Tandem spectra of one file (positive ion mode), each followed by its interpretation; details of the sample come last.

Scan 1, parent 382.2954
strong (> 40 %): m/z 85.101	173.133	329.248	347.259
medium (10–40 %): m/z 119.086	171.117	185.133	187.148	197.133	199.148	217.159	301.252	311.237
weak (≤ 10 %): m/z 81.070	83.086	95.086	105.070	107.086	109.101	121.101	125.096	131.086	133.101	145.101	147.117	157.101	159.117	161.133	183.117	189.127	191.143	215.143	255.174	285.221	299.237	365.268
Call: Ion formula C22H40NO4+; adduct and structure open. Eluted at 613 s.
Peak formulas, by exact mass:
365.268 C22H37O4+
347.259 C22H35O3+
329.248 C22H33O2+
311.237 C22H31O+
301.252 C21H33O+
299.237 C21H31O+
285.221 C20H29O+
199.148 C15H19+
197.133 C15H17+
191.143 C13H19O+
189.127 C13H17O+
187.148 C14H19+
185.133 C14H17+
183.117 C14H15+
173.133 C13H17+
171.117 C13H15+
161.133 C12H17+
159.117 C12H15+
157.101 C12H13+
147.117 C11H15+
131.086 C10H11+
125.096 C8H13O+
119.086 C9H11+
109.101 C8H13+
107.086 C8H11+
105.070 C8H9+
95.086 C7H11+
85.101 C6H13+
83.086 C6H11+
81.070 C6H9+

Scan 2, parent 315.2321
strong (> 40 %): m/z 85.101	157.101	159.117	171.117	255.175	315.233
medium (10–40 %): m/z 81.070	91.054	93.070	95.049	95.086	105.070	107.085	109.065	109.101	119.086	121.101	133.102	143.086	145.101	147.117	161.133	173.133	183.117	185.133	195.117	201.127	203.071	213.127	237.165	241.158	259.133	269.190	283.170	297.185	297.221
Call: Ion formula C21H31O2+; adduct and structure open. Eluted at 625 s.
Peak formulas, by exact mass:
315.233 C21H31O2+ precursor
297.221 C21H29O+
269.190 C19H25O+
255.175 C18H23O+
241.158 C17H21O+
237.165 C18H21+
213.127 C15H17O+
201.127 C14H17O+
185.133 C14H17+
183.117 C14H15+
173.133 C13H17+
171.117 C13H15+
161.133 C12H17+
159.117 C12H15+
157.101 C12H13+
147.117 C11H15+
143.086 C11H11+
119.086 C9H11+
109.101 C8H13+
109.065 C7H9O+
107.085 C8H11+
105.070 C8H9+
95.086 C7H11+
95.049 C6H7O+
93.070 C7H9+
91.054 C7H7+
85.101 C6H13+
81.070 C6H9+

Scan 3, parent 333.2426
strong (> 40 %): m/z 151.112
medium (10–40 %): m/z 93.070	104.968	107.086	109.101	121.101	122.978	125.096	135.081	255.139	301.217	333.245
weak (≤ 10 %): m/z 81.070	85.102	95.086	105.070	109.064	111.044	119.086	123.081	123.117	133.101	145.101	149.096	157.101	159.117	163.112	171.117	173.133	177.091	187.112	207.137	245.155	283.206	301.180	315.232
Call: Ion formula C21H33O3+; adduct and structure open. Eluted at 621 s.
Peak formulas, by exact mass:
333.245 C21H33O3+ precursor
315.232 C21H31O2+
301.217 C20H29O2+
283.206 C20H27O+
207.137 C13H19O2+
187.112 C13H15O+
177.091 C11H13O2+
173.133 C13H17+
171.117 C13H15+
163.112 C11H15O+
159.117 C12H15+
157.101 C12H13+
151.112 C10H15O+
149.096 C10H13O+
125.096 C8H13O+
123.117 C9H15+
123.081 C8H11O+
119.086 C9H11+
111.044 C6H7O2+
109.101 C8H13+
109.064 C7H9O+
107.086 C8H11+
105.070 C8H9+
95.086 C7H11+
93.070 C7H9+
85.102 C6H13+
81.070 C6H9+

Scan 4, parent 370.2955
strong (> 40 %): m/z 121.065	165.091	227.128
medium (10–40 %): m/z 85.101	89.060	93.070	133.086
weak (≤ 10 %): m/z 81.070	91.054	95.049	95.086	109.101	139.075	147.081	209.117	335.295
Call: C21H40NO4+; most likely C21H36O4 as [M+NH4]+. No structure assigned. Likely class: Phenol ethers. Eluted at 634 s.
Peak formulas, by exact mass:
227.128 C12H19O4+
165.091 C10H13O2+
147.081 C10H11O+
139.075 C8H11O2+
121.065 C8H9O+
95.086 C7H11+
95.049 C6H7O+
93.070 C7H9+
85.101 C6H13+
Structure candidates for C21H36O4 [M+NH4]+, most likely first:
CCCCCCC(C)(C)c1ccc(OCCOCCOCCO)cc1 (29%)
not listed (71%)

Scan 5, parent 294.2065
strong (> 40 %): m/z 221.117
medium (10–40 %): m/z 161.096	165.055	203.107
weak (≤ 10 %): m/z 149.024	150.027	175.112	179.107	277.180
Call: Ion formula C17H28NO3+; adduct and structure open. Likely class: Benzene and substituted derivatives. Eluted at 616 s.
Peak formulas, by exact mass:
221.117 C13H17O3+
179.107 C11H15O2+
175.112 C12H15O+
165.055 C9H9O3+
161.096 C11H13O+

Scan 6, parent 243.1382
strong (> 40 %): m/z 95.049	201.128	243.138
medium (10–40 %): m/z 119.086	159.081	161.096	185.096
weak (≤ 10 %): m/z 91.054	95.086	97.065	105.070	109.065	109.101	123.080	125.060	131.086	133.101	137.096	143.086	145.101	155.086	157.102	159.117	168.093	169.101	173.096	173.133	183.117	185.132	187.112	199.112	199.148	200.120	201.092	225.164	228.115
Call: Ion formula C16H19O2+; adduct and structure open. May be an in-source fragment. Eluted at 621 s.
Peak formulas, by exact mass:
243.138 C16H19O2+ precursor
228.115 C15H16O2+•
201.128 C14H17O+
200.120 C14H16O+•
199.148 C15H19+
199.112 C14H15O+
187.112 C13H15O+
185.132 C14H17+
185.096 C13H13O+
183.117 C14H15+
173.133 C13H17+
173.096 C12H13O+
161.096 C11H13O+
159.117 C12H15+
159.081 C11H11O+
157.102 C12H13+
155.086 C12H11+
143.086 C11H11+
137.096 C9H13O+
131.086 C10H11+
125.060 C7H9O2+
123.080 C8H11O+
119.086 C9H11+
109.101 C8H13+
109.065 C7H9O+
105.070 C8H9+
95.086 C7H11+
95.049 C6H7O+
91.054 C7H7+

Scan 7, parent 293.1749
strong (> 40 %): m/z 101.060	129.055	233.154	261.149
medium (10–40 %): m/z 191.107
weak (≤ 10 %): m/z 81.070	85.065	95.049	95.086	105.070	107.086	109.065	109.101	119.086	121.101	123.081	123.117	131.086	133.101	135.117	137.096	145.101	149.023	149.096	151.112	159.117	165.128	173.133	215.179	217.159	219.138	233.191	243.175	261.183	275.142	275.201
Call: C17H25O4+; most likely C17H24O4 as [M+H]+. No structure assigned. Eluted at 632 s.
Peak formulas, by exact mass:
261.149 C16H21O3+
233.154 C15H21O2+
191.107 C12H15O2+
159.117 C12H15+
151.112 C10H15O+
149.023 C8H5O3+
129.055 C6H9O3+
107.086 C8H11+
101.060 C5H9O2+
95.086 C7H11+
85.065 C5H9O+
Structure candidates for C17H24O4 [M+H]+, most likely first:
COC(=O)CCCC(=O)c1cc(C(C)C)c(OC)cc1C (11%)
methyl 5-(4-ethoxy-2,3,6-trimethylphenyl)-5-oxopentanoate, CCOc1cc(C)c(C(=O)CCCC(=O)OC)c(C)c1C (6%)
not listed (83%)

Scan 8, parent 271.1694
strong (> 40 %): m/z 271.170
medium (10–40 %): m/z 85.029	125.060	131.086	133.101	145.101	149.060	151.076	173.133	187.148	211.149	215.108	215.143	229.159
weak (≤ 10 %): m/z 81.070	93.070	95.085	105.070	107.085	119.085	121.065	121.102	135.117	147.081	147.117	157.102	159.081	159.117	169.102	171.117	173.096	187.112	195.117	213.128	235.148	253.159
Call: Ion formula C18H23O2+; adduct and structure open. Eluted at 639 s.
Peak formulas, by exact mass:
271.170 C18H23O2+ precursor
253.159 C18H21O+
235.148 C18H19+
229.159 C16H21O+
215.143 C15H19O+
215.108 C14H15O2+
213.128 C15H17O+
211.149 C16H19+
195.117 C15H15+
187.148 C14H19+
187.112 C13H15O+
173.133 C13H17+
173.096 C12H13O+
171.117 C13H15+
169.102 C13H13+
159.117 C12H15+
159.081 C11H11O+
157.102 C12H13+
151.076 C9H11O2+
149.060 C9H9O2+
147.117 C11H15+
147.081 C10H11O+
135.117 C10H15+
131.086 C10H11+
125.060 C7H9O2+
121.065 C8H9O+
119.085 C9H11+
107.085 C8H11+
105.070 C8H9+
95.085 C7H11+
93.070 C7H9+
85.029 C4H5O2+
81.070 C6H9+

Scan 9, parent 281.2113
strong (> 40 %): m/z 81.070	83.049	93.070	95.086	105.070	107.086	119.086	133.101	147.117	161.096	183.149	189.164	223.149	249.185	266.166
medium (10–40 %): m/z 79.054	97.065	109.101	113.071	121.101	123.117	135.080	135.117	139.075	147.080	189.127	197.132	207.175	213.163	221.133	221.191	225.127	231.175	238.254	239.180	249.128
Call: Ion formula C17H29O3+; adduct and structure open. Eluted at 638 s.
Peak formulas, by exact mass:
249.185 C16H25O2+
231.175 C16H23O+
213.163 C16H21+
207.175 C14H23O+
197.132 C15H17+
189.164 C14H21+
147.117 C11H15+
147.080 C10H11O+
139.075 C8H11O2+
135.117 C10H15+
123.117 C9H15+
119.086 C9H11+
109.101 C8H13+
107.086 C8H11+
105.070 C8H9+
97.065 C6H9O+
95.086 C7H11+
93.070 C7H9+
83.049 C5H7O+
81.070 C6H9+
79.054 C6H7+

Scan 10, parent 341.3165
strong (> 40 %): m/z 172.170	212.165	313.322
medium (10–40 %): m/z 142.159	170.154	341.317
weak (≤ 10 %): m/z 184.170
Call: C20H41N2O2+; most likely C20H40N2O2 as [M+H]+. No structure assigned. Eluted at 627 s.
Peak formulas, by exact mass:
341.317 C20H41N2O2+ precursor
313.322 C19H41N2O+
212.165 C12H22NO2+
184.170 C11H22NO+
172.170 C10H22NO+
170.154 C10H20NO+
142.159 C9H20N+

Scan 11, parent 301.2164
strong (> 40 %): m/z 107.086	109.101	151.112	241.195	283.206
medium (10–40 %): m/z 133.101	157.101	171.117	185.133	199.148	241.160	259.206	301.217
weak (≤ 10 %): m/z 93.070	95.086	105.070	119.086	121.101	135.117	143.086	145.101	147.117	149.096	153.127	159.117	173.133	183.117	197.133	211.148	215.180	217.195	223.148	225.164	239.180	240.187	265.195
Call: Ion formula C20H29O2+; adduct and structure open. Eluted at 623 s.
Peak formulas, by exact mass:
301.217 C20H29O2+ precursor
283.206 C20H27O+
265.195 C20H25+
259.206 C18H27O+
241.195 C18H25+
241.160 C17H21O+
239.180 C18H23+
225.164 C17H21+
223.148 C17H19+
217.195 C16H25+
215.180 C16H23+
211.148 C16H19+
199.148 C15H19+
197.133 C15H17+
185.133 C14H17+
183.117 C14H15+
173.133 C13H17+
171.117 C13H15+
159.117 C12H15+
157.101 C12H13+
151.112 C10H15O+
149.096 C10H13O+
147.117 C11H15+
143.086 C11H11+
135.117 C10H15+
119.086 C9H11+
109.101 C8H13+
107.086 C8H11+
105.070 C8H9+
95.086 C7H11+
93.070 C7H9+

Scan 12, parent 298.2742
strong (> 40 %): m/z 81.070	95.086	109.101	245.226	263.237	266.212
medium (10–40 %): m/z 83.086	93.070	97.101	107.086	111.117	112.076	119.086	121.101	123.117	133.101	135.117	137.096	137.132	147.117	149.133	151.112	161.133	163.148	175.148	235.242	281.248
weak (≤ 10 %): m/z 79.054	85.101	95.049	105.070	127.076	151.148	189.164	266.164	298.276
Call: Ion formula C18H36NO2+; adduct and structure open. Likely class: Fatty Acyls. Eluted at 637 s.
Peak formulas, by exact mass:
298.276 C18H36NO2+ precursor
281.248 C18H33O2+
263.237 C18H31O+
245.226 C18H29+
235.242 C17H31+
163.148 C12H19+
161.133 C12H17+
151.148 C11H19+
151.112 C10H15O+
149.133 C11H17+
147.117 C11H15+
137.132 C10H17+
137.096 C9H13O+
135.117 C10H15+
127.076 C7H11O2+
123.117 C9H15+
119.086 C9H11+
112.076 C6H10NO+
111.117 C8H15+
109.101 C8H13+
107.086 C8H11+
105.070 C8H9+
97.101 C7H13+
95.086 C7H11+
95.049 C6H7O+
93.070 C7H9+
85.101 C6H13+
83.086 C6H11+
81.070 C6H9+
79.054 C6H7+

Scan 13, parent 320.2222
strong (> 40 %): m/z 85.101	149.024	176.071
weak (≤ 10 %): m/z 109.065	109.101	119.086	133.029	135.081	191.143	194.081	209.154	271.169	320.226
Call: C19H30NO3+; most likely C19H29NO3 as [M+H]+. No structure assigned. Likely class: Benzene and substituted derivatives. Eluted at 627 s.
Peak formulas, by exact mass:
320.226 C19H30NO3+ precursor
194.081 C10H12NO3+
191.143 C13H19O+
176.071 C10H10NO2+
149.024 C8H5O3+
133.029 C8H5O2+
109.065 C7H9O+
85.101 C6H13+

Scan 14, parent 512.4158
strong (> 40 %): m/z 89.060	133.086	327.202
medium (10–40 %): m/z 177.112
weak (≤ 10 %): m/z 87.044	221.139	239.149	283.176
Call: C26H58NO8+; most likely C26H54O8 as [M+NH4]+. No structure assigned. Likely class: Organooxygen compounds. Eluted at 629 s.
Peak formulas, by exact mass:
327.202 C14H31O8+
283.176 C12H27O7+
239.149 C10H23O6+
177.112 C8H17O4+
89.060 C4H9O2+
Structure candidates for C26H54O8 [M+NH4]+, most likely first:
Dodecylheptaglycol, CCCCCCCCCCCCOCCOCCOCCOCCOCCOCCOCCO (30%)
CCCCCCCCCCC(C)OCCOCCOCCOCCOCCOCCOCCO (in silico) (5%)
not listed (65%)

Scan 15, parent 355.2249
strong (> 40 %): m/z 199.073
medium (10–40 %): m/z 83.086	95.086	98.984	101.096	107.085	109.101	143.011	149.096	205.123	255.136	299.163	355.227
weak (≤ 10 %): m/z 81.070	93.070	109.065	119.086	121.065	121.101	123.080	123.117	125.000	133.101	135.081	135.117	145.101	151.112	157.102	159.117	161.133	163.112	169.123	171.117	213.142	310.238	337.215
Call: C16H36O6P+; most likely C16H35O6P as [M+H]+. No structure assigned. Likely class: Organic phosphoric acids and derivatives. Eluted at 614 s.
Peak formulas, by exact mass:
355.227 C16H36O6P+ precursor
255.136 C10H24O5P+
205.123 C13H17O2+
199.073 C6H16O5P+
171.117 C13H15+
169.123 C10H17O2+
163.112 C11H15O+
161.133 C12H17+
159.117 C12H15+
157.102 C12H13+
151.112 C10H15O+
149.096 C10H13O+
143.011 C2H8O5P+
135.117 C10H15+
125.000 C2H6O4P+
123.117 C9H15+
123.080 C8H11O+
121.065 C8H9O+
119.086 C9H11+
109.101 C8H13+
109.065 C7H9O+
107.085 C8H11+
101.096 C6H13O+
98.984 H4O4P+
95.086 C7H11+
93.070 C7H9+
83.086 C6H11+
81.070 C6H9+
Structure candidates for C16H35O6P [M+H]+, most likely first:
CCCCOCCOP(=O)(OCCCC)OCCOCCCC (in silico) (22%)
not listed (78%)

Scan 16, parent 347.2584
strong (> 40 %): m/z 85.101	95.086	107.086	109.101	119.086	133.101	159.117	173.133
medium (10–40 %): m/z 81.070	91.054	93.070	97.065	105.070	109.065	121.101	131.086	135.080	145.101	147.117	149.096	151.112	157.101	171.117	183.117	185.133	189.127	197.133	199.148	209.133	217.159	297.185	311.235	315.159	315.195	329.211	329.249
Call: Ion formula C22H35O3+; adduct and structure open. Eluted at 615 s.
Peak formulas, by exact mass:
329.249 C22H33O2+
217.159 C15H21O+
199.148 C15H19+
189.127 C13H17O+
185.133 C14H17+
183.117 C14H15+
173.133 C13H17+
171.117 C13H15+
159.117 C12H15+
157.101 C12H13+
151.112 C10H15O+
149.096 C10H13O+
147.117 C11H15+
131.086 C10H11+
119.086 C9H11+
109.101 C8H13+
109.065 C7H9O+
107.086 C8H11+
105.070 C8H9+
97.065 C6H9O+
95.086 C7H11+
93.070 C7H9+
91.054 C7H7+
85.101 C6H13+
81.070 C6H9+

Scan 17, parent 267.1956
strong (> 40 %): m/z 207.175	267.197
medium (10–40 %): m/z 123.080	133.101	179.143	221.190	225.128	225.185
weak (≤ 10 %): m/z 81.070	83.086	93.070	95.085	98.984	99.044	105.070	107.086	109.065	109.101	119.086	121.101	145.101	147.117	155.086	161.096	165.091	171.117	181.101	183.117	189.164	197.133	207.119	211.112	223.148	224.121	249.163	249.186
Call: Ion formula C16H27O3+; adduct and structure open. Eluted at 633 s.
Peak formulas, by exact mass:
267.197 C16H27O3+ precursor
225.185 C14H25O2+
221.190 C15H25O+
207.175 C14H23O+
183.117 C14H15+
179.143 C12H19O+
165.091 C10H13O2+
147.117 C11H15+
123.080 C8H11O+
119.086 C9H11+
109.101 C8H13+
109.065 C7H9O+
107.086 C8H11+
105.070 C8H9+
99.044 C5H7O2+
95.085 C7H11+
93.070 C7H9+
81.070 C6H9+

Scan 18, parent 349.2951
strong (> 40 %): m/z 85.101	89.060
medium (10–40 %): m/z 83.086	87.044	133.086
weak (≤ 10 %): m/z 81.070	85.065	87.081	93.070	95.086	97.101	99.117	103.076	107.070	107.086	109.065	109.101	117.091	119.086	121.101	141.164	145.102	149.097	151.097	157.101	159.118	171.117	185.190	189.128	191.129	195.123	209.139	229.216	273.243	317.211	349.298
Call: Ion formula C19H41O5+; adduct and structure open. Likely class: Organooxygen compounds. May be an in-source fragment. Eluted at 626 s.
Peak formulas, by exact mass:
349.298 C19H41O5+ precursor
273.243 C16H33O3+
195.123 C8H19O5+
185.190 C12H25O+
151.097 C6H15O4+
141.164 C10H21+
117.091 C6H13O2+
107.086 C8H11+
103.076 C5H11O2+
99.117 C7H15+
97.101 C7H13+
95.086 C7H11+
87.044 C4H7O2+
85.101 C6H13+
83.086 C6H11+

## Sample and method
Source given for the study: Ocean Environmental Samples
Acquired on: Q Exactive
Study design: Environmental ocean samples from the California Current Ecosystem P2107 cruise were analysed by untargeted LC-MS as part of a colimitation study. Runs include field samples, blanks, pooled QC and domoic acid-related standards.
Method: Q Exactive
Study: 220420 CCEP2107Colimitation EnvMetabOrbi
